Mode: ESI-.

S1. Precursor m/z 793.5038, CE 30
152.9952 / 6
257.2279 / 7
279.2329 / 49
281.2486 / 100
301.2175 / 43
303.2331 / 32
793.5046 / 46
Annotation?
Fragments are those of a phosphatidylglycerol (or its isomer BMP). Mass fits PG 38:6, C44H75O10P, as [M-H]-. tR 3.6 min.
Annotated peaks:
- m/z 152.9952 C3H6O5P-
- m/z 257.2279 C19H29-
- m/z 279.2329 C18H31O2-
- m/z 281.2486 C18H33O2-
- m/z 301.2175 C20H29O2-
- m/z 303.2331 C20H31O2-
- m/z 793.5046 C44H74O10P- (precursor)

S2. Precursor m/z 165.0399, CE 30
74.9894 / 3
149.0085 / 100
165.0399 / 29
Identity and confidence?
The ion is best explained as C4H4F3N4-. tR 3.6 min.

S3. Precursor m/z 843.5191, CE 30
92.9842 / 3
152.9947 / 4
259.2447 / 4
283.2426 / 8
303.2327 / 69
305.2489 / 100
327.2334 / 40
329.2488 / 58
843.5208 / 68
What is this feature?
PG 42:9, C48H77O10P, [M-H]-; phosphatidylglycerol (or its isomer BMP) by its class-specific fragments. tR 3.6 min.
Annotated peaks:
- m/z 283.2426 C21H31-
- m/z 303.2327 C20H31O2-
- m/z 305.2489 C20H33O2-
- m/z 327.2334 C22H31O2-
- m/z 329.2488 C22H33O2-
- m/z 843.5208 C48H76O10P- (precursor)

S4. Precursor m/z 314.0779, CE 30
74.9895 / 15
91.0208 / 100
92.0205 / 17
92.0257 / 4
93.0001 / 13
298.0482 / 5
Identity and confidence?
Formula only (level 4): C16H14FN3OS, [M-H]-. tR 3.7 min.

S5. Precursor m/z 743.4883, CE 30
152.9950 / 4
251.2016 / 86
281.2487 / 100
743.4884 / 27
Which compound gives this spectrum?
Ion formula probably C40H72O10P-. tR 3.7 min.
Annotated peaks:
- m/z 152.9950 C3H6O5P-
- m/z 251.2016 C16H27O2-
- m/z 281.2487 C18H33O2-
- m/z 743.4884 C40H72O10P- (precursor)

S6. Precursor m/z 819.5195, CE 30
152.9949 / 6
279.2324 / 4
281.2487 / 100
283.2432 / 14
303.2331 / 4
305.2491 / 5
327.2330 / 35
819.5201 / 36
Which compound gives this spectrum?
Lipid: PG 18:1_22:6 (C46H77O10P, [M-H]-). tR 3.8 min.
Annotated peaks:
- m/z 152.9949 C3H6O5P-
- m/z 279.2324 C18H31O2-
- m/z 281.2487 C18H33O2-
- m/z 283.2432 C21H31-
- m/z 303.2331 C20H31O2-
- m/z 305.2491 C20H33O2-
- m/z 327.2330 C22H31O2-
- m/z 819.5201 C46H76O10P- (precursor)

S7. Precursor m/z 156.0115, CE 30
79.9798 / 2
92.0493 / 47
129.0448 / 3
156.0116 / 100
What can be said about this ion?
Unknown. tR 3.8 min.

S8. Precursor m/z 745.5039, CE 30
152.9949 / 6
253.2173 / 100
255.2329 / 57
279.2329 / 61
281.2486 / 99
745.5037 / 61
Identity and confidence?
Fragments are those of a phosphatidylglycerol (or its isomer BMP). Mass fits PG 34:2, C40H75O10P, as [M-H]-. tR 3.9 min.
Annotated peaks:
- m/z 152.9949 C3H6O5P-
- m/z 253.2173 C16H29O2-
- m/z 255.2329 C16H31O2-
- m/z 279.2329 C18H31O2-
- m/z 281.2486 C18H33O2-
- m/z 745.5037 C40H74O10P- (precursor)

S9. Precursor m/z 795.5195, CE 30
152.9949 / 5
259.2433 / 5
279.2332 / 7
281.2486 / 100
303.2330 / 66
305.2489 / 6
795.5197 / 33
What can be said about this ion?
Lipid: PG 18:1_20:4 (C44H77O10P, [M-H]-). Double-bond positions are not determined. tR 3.9 min.
Annotated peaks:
- m/z 152.9949 C3H6O5P-
- m/z 259.2433 C19H31-
- m/z 279.2332 C18H31O2-
- m/z 281.2486 C18H33O2-
- m/z 303.2330 C20H31O2-
- m/z 305.2489 C20H33O2-
- m/z 795.5197 C44H76O10P- (precursor)

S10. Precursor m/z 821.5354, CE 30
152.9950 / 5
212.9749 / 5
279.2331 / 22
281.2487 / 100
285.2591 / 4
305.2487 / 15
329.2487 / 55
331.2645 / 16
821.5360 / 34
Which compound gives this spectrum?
Lipid: PG 18:1_22:5 (C46H79O10P, [M-H]-). Chain lengths come from the fragments; sn-positions and double-bond positions are open. tR 3.9 min.
Annotated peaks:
- m/z 152.9950 C3H6O5P-
- m/z 279.2331 C18H31O2-
- m/z 281.2487 C18H33O2-
- m/z 305.2487 C20H33O2-
- m/z 329.2487 C22H33O2-
- m/z 331.2645 C22H35O2-
- m/z 821.5360 C46H78O10P- (precursor)

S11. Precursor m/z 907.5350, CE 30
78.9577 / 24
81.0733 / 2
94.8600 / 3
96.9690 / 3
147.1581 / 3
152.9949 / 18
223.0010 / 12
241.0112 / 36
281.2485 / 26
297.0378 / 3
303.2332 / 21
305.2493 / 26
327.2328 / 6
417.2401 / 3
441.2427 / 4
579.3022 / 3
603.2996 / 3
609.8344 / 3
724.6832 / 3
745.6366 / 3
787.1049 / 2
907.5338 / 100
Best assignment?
Lipid: PI 20:3_20:4 (C49H81O13P, [M-H]-). tR 3.9 min.
Annotated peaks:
- m/z 96.9690 H2O4P-
- m/z 152.9949 C3H6O5P-
- m/z 223.0010 C6H8O7P-
- m/z 241.0112 C6H10O8P-
- m/z 281.2485 C18H33O2-
- m/z 297.0378 C9H14O9P-
- m/z 303.2332 C20H31O2-
- m/z 305.2493 C20H33O2-
- m/z 327.2328 C22H31O2-
- m/z 417.2401 C21H38O6P-
- m/z 441.2427 C30H33O3-
- m/z 907.5338 C49H80O13P- (precursor)

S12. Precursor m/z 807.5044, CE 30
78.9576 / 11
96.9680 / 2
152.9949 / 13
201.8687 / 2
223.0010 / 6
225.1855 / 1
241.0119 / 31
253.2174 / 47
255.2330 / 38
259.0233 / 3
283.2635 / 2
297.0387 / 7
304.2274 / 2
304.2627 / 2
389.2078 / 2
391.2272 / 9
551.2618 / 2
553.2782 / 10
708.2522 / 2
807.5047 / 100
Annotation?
Lipid: PI 16:0_16:1 (C41H77O13P, [M-H]-). tR 4.0 min.
Annotated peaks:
- m/z 152.9949 C3H6O5P-
- m/z 223.0010 C6H8O7P-
- m/z 241.0119 C6H10O8P-
- m/z 253.2174 C16H29O2-
- m/z 255.2330 C16H31O2-
- m/z 259.0233 C6H12O9P-
- m/z 297.0387 C9H14O9P-
- m/z 391.2272 C26H31O3-
- m/z 553.2782 C25H46O11P-
- m/z 807.5047 C41H76O13P- (precursor)

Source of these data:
Organism or sample type: Homo sapiens
Instrument: Thermo Q Exactive HF hybrid Orbitrap
Sample metadata: method: reversed phase C18, negative mode; mass range: lowmz; genotype: HADHA mutant; treatment: fatty acid supplementation; time: 6 days; material: iPSC-derived cardiomyocytes
Title: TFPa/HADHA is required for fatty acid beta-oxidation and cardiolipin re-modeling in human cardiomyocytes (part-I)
